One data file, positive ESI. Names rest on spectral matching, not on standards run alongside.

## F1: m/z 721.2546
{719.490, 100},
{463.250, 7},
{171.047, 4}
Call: Unassigned. tR 21.1 min.

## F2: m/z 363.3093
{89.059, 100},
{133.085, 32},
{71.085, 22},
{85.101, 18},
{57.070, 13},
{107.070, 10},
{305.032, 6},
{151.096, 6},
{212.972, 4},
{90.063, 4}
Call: Tentative: 3,6,9,12-Tetraoxatetracosan-1-ol (C20H42O5, [M+H]+), CCCCCCCCCCCCOCCOCCOCCOCCO, or a close isomer. Chain isomers are possible. tR 19.9 min.
Annotated peaks: 57.070 C4H9+ | 71.085 C5H11+ | 85.101 C6H13+ | 107.070 C4H11O3+ | 151.096 C6H15O4+

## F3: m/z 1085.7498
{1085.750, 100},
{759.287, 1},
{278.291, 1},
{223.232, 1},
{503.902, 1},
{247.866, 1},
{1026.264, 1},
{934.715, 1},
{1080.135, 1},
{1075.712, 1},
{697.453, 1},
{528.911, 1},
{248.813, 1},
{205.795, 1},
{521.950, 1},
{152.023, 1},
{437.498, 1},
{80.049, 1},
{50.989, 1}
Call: Unassigned. tR 20.4 min.

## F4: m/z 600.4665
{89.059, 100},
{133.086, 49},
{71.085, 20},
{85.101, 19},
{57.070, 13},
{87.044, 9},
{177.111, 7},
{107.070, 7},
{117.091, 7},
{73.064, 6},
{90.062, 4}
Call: [M+NH4]+, C30H62O10, CCCCCCCCCCCCOCCOCCOCCOCCOCCOCCOCCOCCOCCO, Polidocanol [level 2] Chain, branch and double-bond positions are not determined. (Organooxygen compounds). tR 19.7 min.
Annotated peaks: 57.070 C4H9+ | 71.085 C5H11+ | 73.064 C4H9O+ | 85.101 C6H13+ | 87.044 C4H7O2+ | 89.059 C4H9O2+ | 107.070 C4H11O3+ | 117.091 C6H13O2+ | 133.086 C6H13O3+ | 177.111 C8H17O4+

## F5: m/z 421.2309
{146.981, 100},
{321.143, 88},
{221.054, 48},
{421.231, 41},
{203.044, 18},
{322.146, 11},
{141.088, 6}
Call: Ion C18H39NaO7P+, likely [M+Na]+ of C18H39O7P; structure open. Class: Organic phosphoric acids and derivatives. Estimated probability 1.00. tR 18.9 min.
Annotated peaks: 141.088 C6H14NaO2+ | 146.981 C2H5NaO4P+ | 203.044 C6H13NaO4P+ | 221.054 C6H15NaO5P+ | 321.143 C12H27NaO6P+ (C6H12O lost) | 421.231 precursor
Possible structures for C18H39O7P [M+Na]+ (probability): Tri(butoxyethyl)phosphate, CCCCOCCOP(=O)(OCCOCCCC)OCCOCCCC 0.17 | not listed 0.83

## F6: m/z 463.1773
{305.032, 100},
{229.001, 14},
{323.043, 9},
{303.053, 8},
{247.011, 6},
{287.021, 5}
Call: No confident match or formula. tR 19.9 min.

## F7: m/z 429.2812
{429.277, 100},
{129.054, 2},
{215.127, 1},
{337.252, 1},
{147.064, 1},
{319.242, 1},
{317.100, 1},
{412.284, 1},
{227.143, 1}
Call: Not annotated. tR 19.6 min.

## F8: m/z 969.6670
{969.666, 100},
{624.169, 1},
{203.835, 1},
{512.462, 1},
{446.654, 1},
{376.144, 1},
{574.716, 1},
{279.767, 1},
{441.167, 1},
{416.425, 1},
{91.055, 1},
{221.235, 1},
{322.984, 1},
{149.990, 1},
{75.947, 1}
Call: No annotation. tR 19.6 min.

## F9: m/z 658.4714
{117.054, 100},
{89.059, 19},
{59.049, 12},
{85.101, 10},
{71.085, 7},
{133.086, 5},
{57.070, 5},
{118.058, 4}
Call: Ion C32H68NO12+, likely [M+NH4]+ of C32H64O12; structure open. Class: Carboxylic acids and derivatives. Estimated probability 0.99. tR 19.9 min.
Annotated peaks: 57.070 C4H9+ | 59.049 C3H7O+ | 71.085 C5H11+ | 85.101 C6H13+ | 89.059 C4H9O2+ | 117.054 C5H9O3+ | 133.086 C6H13O3+
Possible structures for C32H64O12 [M+NH4]+ (probability): CCCCCCCCCCCOCCOCCOCCOCCOCCOCCOCCOCCOCCOCC(=O)OC (in silico) 0.21 | not listed 0.79

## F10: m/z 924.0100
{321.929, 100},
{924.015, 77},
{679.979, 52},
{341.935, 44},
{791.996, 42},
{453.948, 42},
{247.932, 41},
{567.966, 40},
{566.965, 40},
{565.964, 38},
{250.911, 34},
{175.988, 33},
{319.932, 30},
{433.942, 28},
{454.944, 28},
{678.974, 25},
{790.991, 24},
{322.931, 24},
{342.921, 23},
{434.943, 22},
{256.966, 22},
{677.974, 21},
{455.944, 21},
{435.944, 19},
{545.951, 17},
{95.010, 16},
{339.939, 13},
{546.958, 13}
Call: Not annotated. tR 19.7 min.

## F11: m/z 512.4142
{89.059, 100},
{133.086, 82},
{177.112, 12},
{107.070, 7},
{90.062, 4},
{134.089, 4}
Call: Ion C26H58NO8+, likely [M+NH4]+ of C26H54O8; structure open. Class: Organooxygen compounds. Estimated probability 0.93. tR 19.1 min.
Annotated peaks: 89.059 C4H9O2+ | 107.070 C4H11O3+ | 133.086 C6H13O3+ | 177.112 C8H17O4+
Possible structures for C26H54O8 [M+NH4]+ (probability): Dodecylheptaglycol, CCCCCCCCCCCCOCCOCCOCCOCCOCCOCCOCCO 0.32 | CCCCCCCCCCC(C)OCCOCCOCCOCCOCCOCCOCCO (in silico) 0.04 | not listed 0.64

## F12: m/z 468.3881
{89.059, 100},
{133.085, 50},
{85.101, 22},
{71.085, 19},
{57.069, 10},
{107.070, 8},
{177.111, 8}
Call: Ion C24H54NO7+, likely [M+NH4]+ of C24H50O7; structure open. Class: Organooxygen compounds. Estimated probability 0.98. tR 19.8 min.
Annotated peaks: 57.069 C4H9+ | 71.085 C5H11+ | 85.101 C6H13+ | 107.070 C4H11O3+
Possible structures for C24H50O7 [M+NH4]+ (probability): Hexaethylene glycol monododecyl ether, CCCCCCCCCCCCOCCOCCOCCOCCOCCOCCO 0.56 | not listed 0.44

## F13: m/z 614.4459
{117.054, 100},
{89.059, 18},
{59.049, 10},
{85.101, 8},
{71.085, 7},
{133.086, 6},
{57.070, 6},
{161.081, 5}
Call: Ion C30H64NO11+, likely [M+NH4]+ of C30H60O11; structure open. Class: Carboxylic acids and derivatives. Estimated probability 0.99. tR 20.0 min.
Annotated peaks: 57.070 C4H9+ | 59.049 C3H7O+ | 71.085 C5H11+ | 85.101 C6H13+ | 89.059 C4H9O2+ | 117.054 C5H9O3+ | 133.086 C6H13O3+ | 161.081 C7H13O4+
Possible structures for C30H60O11 [M+NH4]+ (probability): CCCCCCCCCCCOCCOCCOCCOCCOCCOCCOCCOCCOCC(=O)OC (in silico) 0.20 | CCCCCCCCCCOCCOCCOCCOCCOCCOCCOCCOCCOCCC(=O)OC 0.04 | not listed 0.76

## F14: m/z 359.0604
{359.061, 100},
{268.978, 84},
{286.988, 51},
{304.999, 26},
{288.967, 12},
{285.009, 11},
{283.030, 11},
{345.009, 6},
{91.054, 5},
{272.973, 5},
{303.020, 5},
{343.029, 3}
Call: No annotation. tR 20.6 min.

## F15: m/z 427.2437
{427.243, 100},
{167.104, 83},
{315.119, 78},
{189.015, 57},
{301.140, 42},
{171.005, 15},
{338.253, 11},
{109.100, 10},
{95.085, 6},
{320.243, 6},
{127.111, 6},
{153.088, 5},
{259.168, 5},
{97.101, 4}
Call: Ion C24H36NaO5+, likely [M+Na]+ of C24H36O5; structure open. Class: Benzene and substituted derivatives. Estimated probability 0.98. tR 20.6 min.
Annotated peaks: 95.085 C7H11+ | 97.101 C7H13+ | 109.100 C8H13+ | 127.111 C8H15O+ | 153.088 C7H14NaO2+ | 167.104 C8H16NaO2+ | 189.015 C8H6NaO4+ | 259.168 C17H23O2+ (C7H13NaO3 lost) | 301.140 C16H22NaO4+ (C8H14O lost) | 315.119 C16H20NaO5+ (C8H16 lost) | 427.243 precursor
Possible structures for C24H36O5 [M+Na]+ (probability): CCCCC(CC)COC(=O)c1ccccc1C(=O)OCC(CC)CCC(C)=O (in silico) 0.08 | 2-O-octanoyl 1-O-octyl benzene-1,2-dicarboxylate, CCCCCCCCOC(=O)c1ccccc1C(=O)OC(=O)CCCCCCC 0.05 | not listed 0.87

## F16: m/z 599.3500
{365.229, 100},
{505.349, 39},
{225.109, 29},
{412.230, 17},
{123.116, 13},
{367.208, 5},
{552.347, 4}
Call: No confident match or formula. tR 19.0 min.

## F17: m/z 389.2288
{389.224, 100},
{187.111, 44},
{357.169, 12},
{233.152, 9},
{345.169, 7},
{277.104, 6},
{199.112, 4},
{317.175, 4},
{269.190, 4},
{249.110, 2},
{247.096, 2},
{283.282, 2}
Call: No confident match or formula. tR 19.9 min.

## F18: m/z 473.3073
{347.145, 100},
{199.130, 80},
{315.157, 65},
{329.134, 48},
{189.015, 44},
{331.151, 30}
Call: No confident match or formula. tR 19.6 min.

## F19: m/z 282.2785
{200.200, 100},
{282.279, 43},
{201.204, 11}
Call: Ion C18H36NO+, likely [M+H]+ of C18H35NO; structure open. Estimated probability 0.99. tR 20.5 min.
Annotated peaks: 200.200 C12H26NO+ (C6H10 lost) | 282.279 precursor
Possible structures for C18H35NO [M+H]+ (probability): N-cyclohexyldodecanamide, CCCCCCCCCCCC(=O)NC1CCCCC1 0.46 | not listed 0.54

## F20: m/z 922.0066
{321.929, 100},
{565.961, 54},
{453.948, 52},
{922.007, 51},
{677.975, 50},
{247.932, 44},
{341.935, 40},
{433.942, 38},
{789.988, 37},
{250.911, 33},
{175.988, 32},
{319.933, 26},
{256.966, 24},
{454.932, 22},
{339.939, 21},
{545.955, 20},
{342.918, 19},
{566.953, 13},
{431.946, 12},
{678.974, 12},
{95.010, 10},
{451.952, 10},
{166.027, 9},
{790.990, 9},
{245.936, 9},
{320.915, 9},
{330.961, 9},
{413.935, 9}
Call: No annotation. tR 19.7 min.

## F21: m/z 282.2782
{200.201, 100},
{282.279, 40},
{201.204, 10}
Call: Ion C18H36NO+, likely [M+H]+ of C18H35NO; structure open. Estimated probability 0.99. tR 20.4 min.
Annotated peaks: 200.201 C12H26NO+ (C6H10 lost) | 282.279 precursor
Possible structures for C18H35NO [M+H]+ (probability): N-cyclohexyldodecanamide, CCCCCCCCCCCC(=O)NC1CCCCC1 0.46 | not listed 0.54

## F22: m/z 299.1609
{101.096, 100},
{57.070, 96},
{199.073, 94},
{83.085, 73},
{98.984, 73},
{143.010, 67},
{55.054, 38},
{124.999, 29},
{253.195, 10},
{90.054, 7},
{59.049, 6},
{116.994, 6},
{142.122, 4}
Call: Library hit: Bis(2-butoxyethyl) hydrogen phosphate; C12H27O6P; [M+H]+; CCCCOCCOP(=O)(O)OCCOCCCC. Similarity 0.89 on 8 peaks. tR 18.9 min.
Annotated peaks: 55.054 C4H7+ | 57.070 C4H9+ from *CCCC | 59.049 C3H7O+ | 83.085 C6H11+ | 98.984 H4O4P+ | 101.096 C6H13O+ from *CCOCCCC | 143.010 C2H8O5P+ (C10H20O lost) | 199.073 C6H16O5P+ from *OP(=O)(O)OCCOCCCC

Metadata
Mass spectrometer: Q Exactive
This injection: run type: blank
Title: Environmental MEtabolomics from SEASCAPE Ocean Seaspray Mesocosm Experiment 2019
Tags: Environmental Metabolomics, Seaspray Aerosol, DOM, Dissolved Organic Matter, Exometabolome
